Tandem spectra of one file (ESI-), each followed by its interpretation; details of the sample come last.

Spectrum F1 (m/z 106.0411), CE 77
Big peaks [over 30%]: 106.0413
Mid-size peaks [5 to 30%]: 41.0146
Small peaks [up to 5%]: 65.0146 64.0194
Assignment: Fragments: 65.0146 C3HN2-, 64.0194 C4H2N-. Ion formula C5H4N3-; adduct and structure open. RT 24 s.

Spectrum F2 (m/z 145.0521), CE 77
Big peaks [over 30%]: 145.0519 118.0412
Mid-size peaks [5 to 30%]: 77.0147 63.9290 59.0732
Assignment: Main product ions: 118.0412 C6H4N3-, 77.0147 C4HN2-. Likely formula C7H6N4 ([M-H]-, ion C7H5N4-). RT 24 s.

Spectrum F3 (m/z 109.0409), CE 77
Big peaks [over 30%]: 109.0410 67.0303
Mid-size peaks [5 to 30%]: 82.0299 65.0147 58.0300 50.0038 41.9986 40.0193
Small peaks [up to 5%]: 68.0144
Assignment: Main product ions: 82.0299 C4H4NO-, 67.0303 C3H3N2-, 50.0038 C3N-, 41.9986 CNO-. Likely formula C5H6N2O ([M-H]-, ion C5H5N2O-). RT 24 s.
Ranked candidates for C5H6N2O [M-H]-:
- N-[(Z)-2-cyanoethenyl]acetamide, CC(=O)NC=CC#N, p=0.31
- N-(1-cyanoethenyl)acetamide, C=C(C#N)NC(C)=O, p=0.08
- something else, p=0.61

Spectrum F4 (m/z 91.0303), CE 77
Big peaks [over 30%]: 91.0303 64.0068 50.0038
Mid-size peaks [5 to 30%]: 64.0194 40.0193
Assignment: Assigned ions: 64.0194 C4H2N-, 50.0038 C3N-. Ion formula C5H3N2-; adduct and structure open. RT 24 s.

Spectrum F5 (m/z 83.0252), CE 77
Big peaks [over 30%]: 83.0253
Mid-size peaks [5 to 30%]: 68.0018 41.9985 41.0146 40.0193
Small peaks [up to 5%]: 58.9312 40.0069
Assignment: Fragments: 41.9985 CNO-, 40.0193 C2H2N-. Likely formula C3H4N2O ([M-H]-, ion C3H3N2O-). RT 26 s.
Ranked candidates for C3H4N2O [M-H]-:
- N-cyanoacetamide, CC(=O)NC#N, p=0.25
- something else, p=0.75

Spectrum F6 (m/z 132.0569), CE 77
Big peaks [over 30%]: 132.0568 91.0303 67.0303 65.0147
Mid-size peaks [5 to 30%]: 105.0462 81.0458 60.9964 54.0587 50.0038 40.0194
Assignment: Assigned ions: 105.0462 C6H5N2-, 91.0303 C5H3N2-, 67.0303 C3H3N2-, 65.0147 C3HN2-. Ion formula C7H6N3-; adduct and structure open. RT 26 s.

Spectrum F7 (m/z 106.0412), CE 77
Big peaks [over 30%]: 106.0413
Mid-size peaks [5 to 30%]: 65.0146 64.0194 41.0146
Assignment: Main product ions: 65.0146 C3HN2-, 64.0194 C4H2N-. Ion formula C5H4N3-; adduct and structure open. RT 27 s.

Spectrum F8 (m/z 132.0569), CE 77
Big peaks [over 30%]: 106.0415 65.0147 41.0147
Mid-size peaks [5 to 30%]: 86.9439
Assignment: Fragment formulas: 106.0415 C5H4N3-, 65.0147 C3HN2-. Likely formula C7H7N3 ([M-H]-, ion C7H6N3-). RT 27 s.

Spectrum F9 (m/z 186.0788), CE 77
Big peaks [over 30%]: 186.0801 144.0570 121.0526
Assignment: Fragment formulas: 144.0570 C8H6N3-, 121.0526 C5H5N4-. Likely formula C9H9N5 ([M-H]-, ion C9H8N5-). RT 28 s.

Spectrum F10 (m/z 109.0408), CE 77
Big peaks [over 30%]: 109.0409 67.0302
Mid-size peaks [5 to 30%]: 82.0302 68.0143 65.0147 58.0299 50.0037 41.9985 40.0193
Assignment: Peaks explained: 82.0302 C4H4NO-, 67.0302 C3H3N2-. Likely formula C5H6N2O ([M-H]-, ion C5H5N2O-). RT 28 s.
Ranked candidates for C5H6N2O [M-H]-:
- N-[(Z)-2-cyanoethenyl]acetamide, CC(=O)NC=CC#N, p=0.31
- N-(1-cyanoethenyl)acetamide, C=C(C#N)NC(C)=O, p=0.08
- something else, p=0.61

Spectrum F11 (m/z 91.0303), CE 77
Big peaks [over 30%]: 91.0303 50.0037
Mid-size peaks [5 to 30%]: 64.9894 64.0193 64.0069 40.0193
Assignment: Fragment formulas: 64.0193 C4H2N-, 50.0037 C3N-. Ion formula C5H3N2-; adduct and structure open. RT 28 s.

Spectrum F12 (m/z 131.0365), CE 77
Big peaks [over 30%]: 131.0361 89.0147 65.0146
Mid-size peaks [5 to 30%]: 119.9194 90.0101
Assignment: Peaks explained: 90.0101 C4N3-, 65.0146 C3HN2-. Ion formula C6H3N4-; adduct and structure open. Class: Organonitrogen compounds. RT 28 s.

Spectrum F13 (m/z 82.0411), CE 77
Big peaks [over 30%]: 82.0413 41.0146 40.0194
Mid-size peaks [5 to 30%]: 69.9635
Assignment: Ion formula C3H4N3-; adduct and structure open. RT 28 s.

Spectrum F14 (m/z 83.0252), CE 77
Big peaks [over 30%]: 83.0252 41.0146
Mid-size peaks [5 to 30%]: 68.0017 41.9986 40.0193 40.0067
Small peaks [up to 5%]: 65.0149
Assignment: Peaks explained: 65.0149 C3HN2-, 41.9986 CNO-, 40.0193 C2H2N-. Ion formula C3H3N2O-; adduct and structure open. RT 29 s.

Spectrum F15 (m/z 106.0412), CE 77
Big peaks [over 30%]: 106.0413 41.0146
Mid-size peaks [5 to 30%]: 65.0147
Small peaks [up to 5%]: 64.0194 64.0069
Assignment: Fragment formulas: 65.0147 C3HN2-, 64.0194 C4H2N-. Likely formula C5H5N3 ([M-H]-, ion C5H4N3-). RT 30 s.
Ranked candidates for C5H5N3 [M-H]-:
- 5-ethynyl-1H-imidazol-2-amine, C#Cc1cnc(N)[nH]1, p=0.11
- CC(CC#N)=NC#N (in silico), p=0.04
- something else, p=0.85

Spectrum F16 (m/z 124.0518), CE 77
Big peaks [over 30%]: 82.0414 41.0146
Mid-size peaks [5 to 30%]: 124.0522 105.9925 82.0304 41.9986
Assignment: Fragments: 82.0414 C3H4N3-, 82.0304 C4H4NO-, 41.9986 CNO-. Likely formula C5H7N3O ([M-H]-, ion C5H6N3O-). RT 30 s.
Ranked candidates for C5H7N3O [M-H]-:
- CC1=NC(=N)NC(=O)C1 (in silico), p=0.06
- 6-amino-2-imino-3H-pyridin-4-ol, N=C1CC(O)=CC(N)=N1, p=0.04
- something else, p=0.90

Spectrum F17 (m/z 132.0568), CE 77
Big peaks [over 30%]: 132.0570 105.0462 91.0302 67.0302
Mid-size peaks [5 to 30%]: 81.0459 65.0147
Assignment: Assigned ions: 91.0302 C5H3N2-, 67.0302 C3H3N2-. Ion formula C7H6N3-; adduct and structure open. RT 31 s.

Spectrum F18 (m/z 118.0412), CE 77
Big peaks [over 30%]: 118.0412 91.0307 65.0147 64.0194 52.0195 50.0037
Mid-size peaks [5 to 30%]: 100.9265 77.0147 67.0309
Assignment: Assigned ions: 91.0307 C5H3N2-, 64.0194 C4H2N-. Ion formula C6H4N3-; adduct and structure open. RT 31 s.

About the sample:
Source: Escherichia coli
MS platform: Thermo Orbitrap Exploris 240
Preparation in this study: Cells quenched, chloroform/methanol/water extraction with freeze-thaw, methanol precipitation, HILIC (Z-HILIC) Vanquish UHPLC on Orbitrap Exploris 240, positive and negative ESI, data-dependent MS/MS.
This injection: material: bacterial cell pellet; strain: clinical isolate; time: 4 h; dose: 4x MIC
Data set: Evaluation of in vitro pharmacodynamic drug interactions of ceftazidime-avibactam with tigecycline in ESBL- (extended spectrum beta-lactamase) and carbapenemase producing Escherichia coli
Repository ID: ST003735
